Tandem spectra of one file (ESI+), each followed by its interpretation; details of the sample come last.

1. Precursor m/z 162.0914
# DOMINANT
91.0548 [C7H7+ (loss of C3H5NO)],117.0702 [C9H9+ (loss of CH3NO)]
# INTERMEDIATE
106.0656 [C7H8N+ (loss of C3H4O)],119.0858 [C9H11+ (loss of HNCO)],134.0966 [C9H12N+ (loss of CO)],162.0914 [precursor]
# MINOR
115.0546,145.0649
Ion formula C10H12NO+; adduct and structure open. Possibly formed in the source. Retention 111 s.

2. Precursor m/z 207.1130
# DOMINANT
91.0548 [C7H7+],119.0859 [C9H11+ (loss of C2H4N2O2)],162.0915 [C10H12NO+ (loss of CH3NO)]
# INTERMEDIATE
106.0656 [C7H8N+],117.0702 [C9H9+ (loss of C2H6N2O2)],207.1131 [precursor]
# MINOR
134.0966 [C9H12N+ (loss of C2H3NO2)],145.0648 [C10H9O+ (loss of CH6N2O)]
Level 2: Phenylethylmalonamide | C11H14N2O2 | [M+H]+ | CCC(C(N)=O)(C(N)=O)c1ccccc1. Belongs to Benzenoids / Benzene and substituted derivatives. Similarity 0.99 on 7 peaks. Retention 110 s.

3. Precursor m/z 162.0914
# DOMINANT
91.0548 [C7H7+ (loss of C3H5NO)],117.0702 [C9H9+ (loss of CH3NO)]
# INTERMEDIATE
106.0656 [C7H8N+ (loss of C3H4O)],119.0858 [C9H11+ (loss of HNCO)],134.0966 [C9H12N+ (loss of CO)],162.0914 [precursor]
# MINOR
115.0546,145.0649 [C10H9O+ (loss of NH3)]
Ion formula C10H12NO+; adduct and structure open. Possibly formed in the source. Retention 91 s.

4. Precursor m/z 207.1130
# DOMINANT
91.0548 [C7H7+],119.0858 [C9H11+ (loss of C2H4N2O2)],162.0915 [C10H12NO+ (loss of CH3NO)]
# INTERMEDIATE
106.0656 [C7H8N+],117.0702 [C9H9+ (loss of C2H6N2O2)],207.1131 [precursor]
# MINOR
134.0966 [C9H12N+ (loss of C2H3NO2)],145.0650 [C10H9O+ (loss of CH6N2O)]
Putatively Phenylethylmalonamide (C11H14N2O2, [M+H]+): CCC(C(N)=O)(C(N)=O)c1ccccc1. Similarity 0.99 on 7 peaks. Retention 90 s.

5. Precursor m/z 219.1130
# DOMINANT
91.0548 [C7H7+],119.0858 [C9H11+],162.0914 [C10H12NO+ (loss of C2H3NO)]
# INTERMEDIATE
106.0656 [C7H8N+],117.0702 [C9H9+],219.1130 [precursor]
# MINOR
134.0965,145.0649,174.0916 [C11H12NO+ (loss of CH3NO)]
Ion formula C12H15N2O2+; adduct and structure open. Retention 155 s.
Chance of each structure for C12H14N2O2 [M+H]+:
Primidone, CCC1(c2ccccc2)C(O)=NCN=C1O: 26%
other: 74%

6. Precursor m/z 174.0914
# DOMINANT
131.0857 [C10H11+ (loss of HNCO)],146.0965 [C10H12N+ (loss of CO)],174.0915 [precursor]
# INTERMEDIATE
91.0548 [C7H7+ (loss of C4H5NO)],129.0701 [C10H9+ (loss of CH3NO)]
# MINOR
118.0656
Ion formula C11H12NO+; adduct and structure open. Retention 158 s.

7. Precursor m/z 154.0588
# DOMINANT
136.0483 [C4H7N3NaO+ (loss of H2O)]
# INTERMEDIATE
131.0191,136.0759,137.0949
# MINOR
110.0602,110.0966,126.0779,149.0297
Likely formula C4H9N3O2 ([M+Na]+, ion C4H9N3NaO2+). Class: Carboxylic acids and derivatives. Retention 20 s.
Chance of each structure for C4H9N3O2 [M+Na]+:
Creatine, CN(CC(=O)O)C(=N)N: 39%
2-carbamimidamidopropanoic acid, CC(NC(=N)N)C(=O)O: 7%
other: 54%

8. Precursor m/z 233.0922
# DOMINANT
162.0915 [C10H12NO+ (loss of C2HNO2)],177.0660 [C9H9N2O2+ (loss of C3H4O)],233.0923 [precursor]
# INTERMEDIATE
91.0548 [C7H7+],105.0340 [C7H5O+],117.0700 [C9H9+],119.0858 [C9H11+],134.0964 [C9H12N+ (loss of C3HNO3)],144.0809 [C10H10N+ (loss of C2H3NO3)],205.0609 [C10H9N2O3+ (loss of C2H4)]
[M+H]+ of C12H12N2O3: Phenobarbital, CCC1(c2ccccc2)C(=O)N=C(O)NC1=O, or an isomer much like it. Retention 200 s.
Chance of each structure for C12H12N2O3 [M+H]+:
Phenobarbital, CCC1(c2ccccc2)C(=O)N=C(O)NC1=O: 43%
1-ethyl-6-phenyl-1,3-diazinane-2,4,5-trione, CCN1C(=O)NC(=O)C(=O)C1c1ccccc1: 6%
5-[ethoxy(phenyl)methylidene]imidazolidine-2,4-dione, CCOC(=C1NC(=O)NC1=O)c1ccccc1: 5%
5-(3-ethylphenyl)-1,3-diazinane-2,4,6-trione, CCc1cccc(C2C(=O)NC(=O)NC2=O)c1: 3%
other: 43%

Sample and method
Species: Homo sapiens
MS platform: Q Exactive
Method: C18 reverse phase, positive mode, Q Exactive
Material: cerebrospinal fluid
Extract: methanol-water (4:1)
Clinical group: healthy
Project: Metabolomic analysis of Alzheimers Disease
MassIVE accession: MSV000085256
